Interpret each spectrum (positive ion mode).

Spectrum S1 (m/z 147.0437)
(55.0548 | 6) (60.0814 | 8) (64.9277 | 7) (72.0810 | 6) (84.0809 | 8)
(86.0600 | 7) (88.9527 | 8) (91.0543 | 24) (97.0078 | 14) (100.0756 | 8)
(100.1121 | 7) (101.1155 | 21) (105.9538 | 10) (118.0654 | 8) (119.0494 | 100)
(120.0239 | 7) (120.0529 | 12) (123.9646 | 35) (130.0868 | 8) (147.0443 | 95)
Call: Composition C9H7O2+; not identified further. Confidence 0.98. Retention time: 2.8 min.
Fragment ions: 147.0443 = C9H7O2+ (precursor) | 119.0494 = C8H7O+ (loss of CO) | 91.0543 = C7H7+ (loss of C2O2)

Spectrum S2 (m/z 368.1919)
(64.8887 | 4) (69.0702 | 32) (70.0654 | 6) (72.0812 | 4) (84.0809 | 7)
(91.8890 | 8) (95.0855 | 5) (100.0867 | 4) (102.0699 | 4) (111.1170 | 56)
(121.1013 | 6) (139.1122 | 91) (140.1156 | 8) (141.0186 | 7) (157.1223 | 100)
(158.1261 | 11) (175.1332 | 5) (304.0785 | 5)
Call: Ion C15H30NO9+, likely [M+NH4]+ of C15H26O9; structure open. Confidence 0.97. Retention time: 2.8 min.
Fragment ions: 175.1332 = C9H19O3+ | 157.1223 = C9H17O2+ | 141.0186 = C6H5O4+ | 139.1122 = C9H15O+ | 121.1013 = C9H13+ | 111.1170 = C8H15+ | 95.0855 = C7H11+ | 69.0702 = C5H9+

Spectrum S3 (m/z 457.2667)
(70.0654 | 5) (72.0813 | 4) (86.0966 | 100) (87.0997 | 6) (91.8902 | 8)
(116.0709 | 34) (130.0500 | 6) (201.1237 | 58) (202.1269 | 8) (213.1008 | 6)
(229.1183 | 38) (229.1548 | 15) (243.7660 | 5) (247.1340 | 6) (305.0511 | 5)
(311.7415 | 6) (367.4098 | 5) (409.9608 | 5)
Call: Ion C21H37N4O7+, likely [M+H]+ of C21H36N4O7; structure open. Confidence 0.97. Retention time: 2.8 min.
Fragment ions: 247.1340 = C15H19O3+ | 229.1548 = C11H21N2O3+ | 229.1183 = C10H17N2O4+ | 201.1237 = C9H17N2O3+ | 130.0500 = C5H8NO3+ | 116.0709 = C5H10NO2+ | 86.0966 = C5H12N+ | 72.0813 = C4H10N+ | 70.0654 = C4H8N+

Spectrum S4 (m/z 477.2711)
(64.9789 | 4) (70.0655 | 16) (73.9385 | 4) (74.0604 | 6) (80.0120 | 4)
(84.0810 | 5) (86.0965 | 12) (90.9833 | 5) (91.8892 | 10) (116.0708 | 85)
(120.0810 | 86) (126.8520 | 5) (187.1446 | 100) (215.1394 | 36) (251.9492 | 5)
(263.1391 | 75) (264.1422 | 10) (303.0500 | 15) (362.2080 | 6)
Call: Ion C24H37N4O6+, likely [M+H]+ of C24H36N4O6; structure open. Confidence 0.97. Retention time: 2.9 min.
Fragment ions: 362.2080 = C19H28N3O4+ | 263.1391 = C14H19N2O3+ | 215.1394 = C10H19N2O3+ | 187.1446 = C9H19N2O2+ | 120.0810 = C8H10N+ | 116.0708 = C5H10NO2+ | 86.0965 = C5H12N+ | 84.0810 = C5H10N+ | 74.0604 = C3H8NO+ | 70.0655 = C4H8N+
Possible structures for C24H36N4O6 [M+H]+ (probability): CCC(C)C(NC(=O)C(N)C(C)O)C(=O)NC(Cc1ccccc1)C(=O)N1CCCC1C(=O)O (in silico): 0.19 | CC(C)CC(NC(=O)C(N)C(C)O)C(=O)NC(Cc1ccccc1)C(=O)N1CCCC1C(=O)O (in silico): 0.03 | not listed: 0.78

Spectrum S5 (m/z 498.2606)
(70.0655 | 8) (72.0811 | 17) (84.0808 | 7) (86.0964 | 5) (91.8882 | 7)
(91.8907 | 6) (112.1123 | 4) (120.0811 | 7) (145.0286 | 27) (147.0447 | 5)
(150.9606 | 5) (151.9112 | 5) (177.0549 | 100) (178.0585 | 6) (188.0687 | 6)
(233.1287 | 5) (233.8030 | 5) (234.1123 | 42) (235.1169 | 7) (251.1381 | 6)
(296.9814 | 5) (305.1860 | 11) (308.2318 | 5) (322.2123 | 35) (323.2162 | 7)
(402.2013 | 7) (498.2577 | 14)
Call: Ion C27H36N3O6+, likely [M+H]+ of C27H35N3O6; structure open. Confidence 0.98. Retention time: 2.9 min.
Fragment ions: 498.2577 = C27H36N3O6+ (precursor) | 402.2013 = C21H28N3O5+ (loss of C6H8O) | 322.2123 = C17H28N3O3+ | 305.1860 = C17H25N2O3+ | 234.1123 = C13H16NO3+ | 233.1287 = C13H17N2O2+ | 177.0549 = C10H9O3+ | 147.0447 = C9H7O2+ | 145.0286 = C9H5O2+ | 120.0811 = C8H10N+ | 112.1123 = C7H14N+ | 86.0964 = C5H12N+ | 84.0808 = C5H10N+ | 72.0811 = C4H10N+ | 70.0655 = C4H8N+
Possible structures for C27H35N3O6 [M+H]+ (probability): COc1cc(C=CC(=O)NCCCN(CCCCN)C(=O)C=Cc2ccc(O)c(OC)c2)ccc1O: 0.29 | Di-feruloyl-spermidine, COc1cc(C=CC(=O)NCCCCNCCCNC(=O)C=Cc2ccc(O)c(OC)c2)ccc1O: 0.17 | COc1cc(C=CC(=O)NCCCCN(CCCN)C(=O)C=Cc2ccc(O)c(OC)c2)ccc1O: 0.05 | not listed: 0.49

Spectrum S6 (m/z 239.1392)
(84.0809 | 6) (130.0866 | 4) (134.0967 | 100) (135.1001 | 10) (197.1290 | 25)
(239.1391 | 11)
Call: Best ion formula, uncertain: C12H19N2O3+. Confidence 0.72. Retention time: 2.9 min.
Fragment ions: 239.1391 = C12H19N2O3+ (precursor) | 197.1290 = C10H17N2O2+ (loss of C2H2O) | 134.0967 = C9H12N+ | 130.0866 = C6H12NO2+ | 84.0809 = C5H10N+

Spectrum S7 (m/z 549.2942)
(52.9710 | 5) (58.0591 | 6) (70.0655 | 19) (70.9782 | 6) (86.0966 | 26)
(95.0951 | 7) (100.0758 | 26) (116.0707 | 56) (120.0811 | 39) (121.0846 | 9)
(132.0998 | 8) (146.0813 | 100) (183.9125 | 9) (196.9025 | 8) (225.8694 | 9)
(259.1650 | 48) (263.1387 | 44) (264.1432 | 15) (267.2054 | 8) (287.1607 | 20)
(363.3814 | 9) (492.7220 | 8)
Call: Ion C27H41N4O8+, likely [M+H]+ of C27H40N4O8; structure open. Class: Carboxylic acids and derivatives. Confidence 0.94. Retention time: 2.9 min.
Fragment ions: 287.1607 = C13H23N2O5+ | 263.1387 = C14H19N2O3+ | 259.1650 = C12H23N2O4+ | 146.0813 = C6H12NO3+ | 120.0811 = C8H10N+ | 116.0707 = C5H10NO2+ | 100.0758 = C5H10NO+ | 86.0966 = C5H12N+ | 70.0655 = C4H8N+

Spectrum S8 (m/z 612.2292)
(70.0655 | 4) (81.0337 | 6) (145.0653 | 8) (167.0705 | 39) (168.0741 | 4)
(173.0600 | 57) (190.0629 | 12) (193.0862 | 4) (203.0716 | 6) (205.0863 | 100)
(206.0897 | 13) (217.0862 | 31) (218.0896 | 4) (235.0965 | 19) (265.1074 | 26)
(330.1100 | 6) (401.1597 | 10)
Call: Ion C28H38NO14+, likely [M+NH4]+ of C28H34O14; structure open. Confidence 0.98. Retention time: 3.0 min.
Fragment ions: 401.1597 = C22H25O7+ | 265.1074 = C14H17O5+ | 235.0965 = C13H15O4+ | 217.0862 = C13H13O3+ | 205.0863 = C12H13O3+ | 193.0862 = C11H13O3+ | 190.0629 = C11H10O3+• | 173.0600 = C11H9O2+ | 167.0705 = C9H11O3+ | 145.0653 = C10H9O+ | 81.0337 = C5H5O+
Possible structures for C28H34O14 [M+NH4]+ (probability): COc1cc(C2OCC3C(c4cc(OC)c(OC5OC(C(=O)O)C(O)C(O)C5O)c(OC)c4)OCC23)cc(OC)c1O (in silico): 0.10 | not listed: 0.90

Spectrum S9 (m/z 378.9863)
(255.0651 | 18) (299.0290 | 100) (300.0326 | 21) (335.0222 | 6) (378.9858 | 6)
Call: Unassigned. Retention time: 3.0 min.

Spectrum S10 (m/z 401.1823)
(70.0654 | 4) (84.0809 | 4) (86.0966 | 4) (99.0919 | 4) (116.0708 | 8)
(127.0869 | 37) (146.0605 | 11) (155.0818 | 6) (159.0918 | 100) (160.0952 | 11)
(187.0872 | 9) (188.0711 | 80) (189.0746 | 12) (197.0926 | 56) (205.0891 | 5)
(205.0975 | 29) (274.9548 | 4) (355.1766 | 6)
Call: Ion C20H25N4O5+, likely [M+H]+ of C20H24N4O5; structure open. Class: Carboxylic acids and derivatives. Confidence 0.94. Retention time: 3.0 min.
Fragment ions: 355.1766 = C19H23N4O3+ (loss of CH2O2) | 205.0975 = C11H13N2O2+ | 197.0926 = C9H13N2O3+ | 188.0711 = C11H10NO2+ | 187.0872 = C11H11N2O+ | 159.0918 = C10H11N2+ | 155.0818 = C7H11N2O2+ | 146.0605 = C9H8NO+ | 127.0869 = C6H11N2O+ | 116.0708 = C5H10NO2+ | 99.0919 = C5H11N2+ | 86.0966 = C5H12N+ | 84.0809 = C5H10N+ | 70.0654 = C4H8N+
Possible structures for C20H24N4O5 [M+H]+ (probability): CC(C)C1N=C(O)C(CC(=O)NC(Cc2c[nH]c3ccccc23)C(=O)O)N=C1O (in silico): 0.06 | CC=C(NC(=O)C(C)NC(C)=O)C(=O)NC(Cc1c[nH]c2ccccc12)C(=O)O (in silico): 0.04 | not listed: 0.90

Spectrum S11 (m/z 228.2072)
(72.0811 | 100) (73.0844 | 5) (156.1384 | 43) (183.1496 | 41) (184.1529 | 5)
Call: Composition C12H26N3O+; not identified further. Confidence 0.92. Retention time: 3.2 min.
Fragment ions: 183.1496 = C10H19N2O+ (loss of C2H7N) | 156.1384 = C9H18NO+ (loss of C3H8N2) | 72.0811 = C4H10N+

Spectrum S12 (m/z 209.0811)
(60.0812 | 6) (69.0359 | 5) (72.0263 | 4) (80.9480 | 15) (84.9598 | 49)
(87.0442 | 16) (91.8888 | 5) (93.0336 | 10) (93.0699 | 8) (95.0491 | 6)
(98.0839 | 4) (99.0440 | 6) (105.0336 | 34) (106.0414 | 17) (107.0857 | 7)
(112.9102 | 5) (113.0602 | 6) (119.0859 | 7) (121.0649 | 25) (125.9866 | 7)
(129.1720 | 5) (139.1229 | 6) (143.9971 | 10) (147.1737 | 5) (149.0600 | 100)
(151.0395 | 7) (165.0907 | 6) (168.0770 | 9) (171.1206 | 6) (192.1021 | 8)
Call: Composition C11H13O4+; not identified further. Confidence 0.98. Retention time: 3.2 min.
Fragment ions: 165.0907 = C10H13O2+ (loss of CO2) | 151.0395 = C8H7O3+ (loss of C3H6O) | 149.0600 = C9H9O2+ (loss of C2H4O2) | 121.0649 = C8H9O+ (loss of C3H4O3) | 119.0859 = C9H11+ (loss of C2H2O4) | 113.0602 = C6H9O2+ (loss of C5H4O2) | 107.0857 = C8H11+ | 106.0414 = C7H6O+• | 105.0336 = C7H5O+ | 99.0440 = C5H7O2+ | 95.0491 = C6H7O+ | 93.0699 = C7H9+ | 93.0336 = C6H5O+ | 87.0442 = C4H7O2+

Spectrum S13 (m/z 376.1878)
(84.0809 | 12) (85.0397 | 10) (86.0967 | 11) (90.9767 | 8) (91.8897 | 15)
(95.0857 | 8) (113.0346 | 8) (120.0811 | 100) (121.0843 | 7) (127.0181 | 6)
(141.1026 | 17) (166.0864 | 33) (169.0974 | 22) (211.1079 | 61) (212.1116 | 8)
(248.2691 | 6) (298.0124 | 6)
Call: Ion C19H26N3O5+, likely [M+H]+ of C19H25N3O5; structure open. Confidence 0.95. Retention time: 3.2 min.
Fragment ions: 211.1079 = C10H15N2O3+ | 169.0974 = C8H13N2O2+ | 166.0864 = C9H12NO2+ | 141.1026 = C7H13N2O+ | 120.0811 = C8H10N+ | 113.0346 = C4H5N2O2+ | 95.0857 = C7H11+ | 86.0967 = C5H12N+ | 85.0397 = C3H5N2O+ | 84.0809 = C5H10N+
Possible structures for C19H25N3O5 [M+H]+ (probability): CC(C)CC1NC(=O)C(CC(=O)NC(Cc2ccccc2)C(=O)O)NC1=O (in silico): 0.22 | not listed: 0.78

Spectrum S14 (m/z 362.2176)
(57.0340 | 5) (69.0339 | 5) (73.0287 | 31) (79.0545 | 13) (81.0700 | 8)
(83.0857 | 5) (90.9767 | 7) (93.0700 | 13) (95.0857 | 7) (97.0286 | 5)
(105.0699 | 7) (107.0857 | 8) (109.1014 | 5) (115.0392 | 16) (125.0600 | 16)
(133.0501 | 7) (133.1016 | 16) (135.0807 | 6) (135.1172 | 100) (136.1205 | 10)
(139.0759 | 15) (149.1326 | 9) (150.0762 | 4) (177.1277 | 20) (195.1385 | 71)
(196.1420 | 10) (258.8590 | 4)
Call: Level 3: related to the [M+NH4]+ ion of 2-[2-[(Z)-pent-2-enyl]-3-[3,4,5-trihydroxy-6-(hydroxymethyl)oxan-2-yl]oxycyclopentyl]acetic acid, CCC=CCC1C(CC(=O)O)CCC1OC1OC(CO)C(O)C(O)C1O, with -CH2O (-30.0106 Da). That gives C17H28O7 ([M+NH4]+). The link is tentative. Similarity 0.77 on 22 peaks. Retention time: 3.3 min.
Fragment ions: 195.1385 = C12H19O2+ | 177.1277 = C12H17O+ | 149.1326 = C11H17+ | 139.0759 = C8H11O2+ | 135.1172 = C10H15+ | 135.0807 = C9H11O+ | 133.1016 = C10H13+ | 125.0600 = C7H9O2+ | 115.0392 = C5H7O3+ | 107.0857 = C8H11+ | 105.0699 = C8H9+ | 97.0286 = C5H5O2+ | 95.0857 = C7H11+ | 93.0700 = C7H9+ | 81.0700 = C6H9+ | 79.0545 = C6H7+ | 69.0339 = C4H5O+ | 57.0340 = C3H5O+

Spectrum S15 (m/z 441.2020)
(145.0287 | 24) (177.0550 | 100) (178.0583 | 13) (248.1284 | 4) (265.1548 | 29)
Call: Neutral formula C24H28N2O6 ([M+H]+); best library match Diferuloyl putrescine, SMILES COc1cc(C=CC(=O)NCCCCNC(=O)C=Cc2ccc(O)c(OC)c2)ccc1O. Retention time: 3.3 min.
Fragment ions: 265.1548 = C14H21N2O3+ | 248.1284 = C14H18NO3+ | 177.0550 = C10H9O3+ feruloyl acylium | 145.0287 = C9H5O2+

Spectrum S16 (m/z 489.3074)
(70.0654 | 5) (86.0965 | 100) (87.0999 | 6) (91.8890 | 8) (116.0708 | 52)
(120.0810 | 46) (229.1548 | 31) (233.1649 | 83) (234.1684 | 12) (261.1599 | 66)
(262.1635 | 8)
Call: Ion C26H41N4O5+, likely [M+H]+ of C26H40N4O5; structure open. Confidence 0.97. Retention time: 3.4 min.
Fragment ions: 261.1599 = C15H21N2O2+ | 233.1649 = C14H21N2O+ | 229.1548 = C11H21N2O3+ | 120.0810 = C8H10N+ | 116.0708 = C5H10NO2+ | 86.0965 = C5H12N+ | 70.0654 = C4H8N+
Possible structures for C26H40N4O5 [M+H]+ (probability): CCC(C)C(N)C(=O)NC(Cc1ccccc1)C(=O)NC(C(=O)N1CCCC1C(=O)O)C(C)CC (in silico): 0.09 | CCC(C)C(N)C(=O)NC(Cc1ccccc1)C(=O)NC(CC(C)C)C(=O)N1CCCC1C(=O)O (in silico): 0.03 | CCC(C)C(NC(=O)C(Cc1ccccc1)NC(=O)C(N)CC(C)C)C(=O)N1CCCC1C(=O)O (in silico): 0.03 | not listed: 0.85

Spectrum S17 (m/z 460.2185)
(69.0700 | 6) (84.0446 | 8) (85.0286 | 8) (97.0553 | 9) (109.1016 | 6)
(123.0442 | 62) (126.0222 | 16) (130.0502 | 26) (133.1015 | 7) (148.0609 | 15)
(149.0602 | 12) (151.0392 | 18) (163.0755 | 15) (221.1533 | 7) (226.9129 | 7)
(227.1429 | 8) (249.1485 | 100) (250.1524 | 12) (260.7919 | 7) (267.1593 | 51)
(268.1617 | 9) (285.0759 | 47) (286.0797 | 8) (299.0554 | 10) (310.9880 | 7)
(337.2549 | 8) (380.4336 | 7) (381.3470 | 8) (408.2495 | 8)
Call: Composition C21H34NO10+; not identified further. Confidence 0.98. Retention time: 3.4 min.
Fragment ions: 267.1593 = C15H23O4+ | 249.1485 = C15H21O3+ | 227.1429 = C16H19O+ | 221.1533 = C14H21O2+ | 163.0755 = C10H11O2+ | 151.0392 = C8H7O3+ | 149.0602 = C9H9O2+ | 133.1015 = C10H13+ | 123.0442 = C7H7O2+ | 109.1016 = C8H13+ | 85.0286 = C4H5O2+ | 69.0700 = C5H9+

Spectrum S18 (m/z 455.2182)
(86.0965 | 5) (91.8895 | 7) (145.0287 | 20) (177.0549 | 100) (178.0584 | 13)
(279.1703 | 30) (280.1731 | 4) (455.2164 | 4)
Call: Ion C25H31N2O6+, likely [M+H]+ of C25H30N2O6; structure open. Class: Cinnamic acids and derivatives. Confidence 0.98. Retention time: 3.5 min.
Fragment ions: 455.2164 = C25H31N2O6+ (precursor) | 279.1703 = C15H23N2O3+ | 177.0549 = C10H9O3+ | 145.0287 = C9H5O2+ | 86.0965 = C5H12N+
Possible structures for C25H30N2O6 [M+H]+ (probability): COc1cc(C=CC(=O)NCCCCCNC(=O)C=Cc2ccc(O)c(OC)c2)ccc1O (in silico): 0.21 | not listed: 0.79

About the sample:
Sample origin: Mus musculus
Instrument: Q Exactive
Sample: material: feces; treatment: mono-colonized with Fusicatenibacter saccharivorans
Title: Mono-Colonized GF Reporter Mice
Tags: Germ-free, Mouse
Accession: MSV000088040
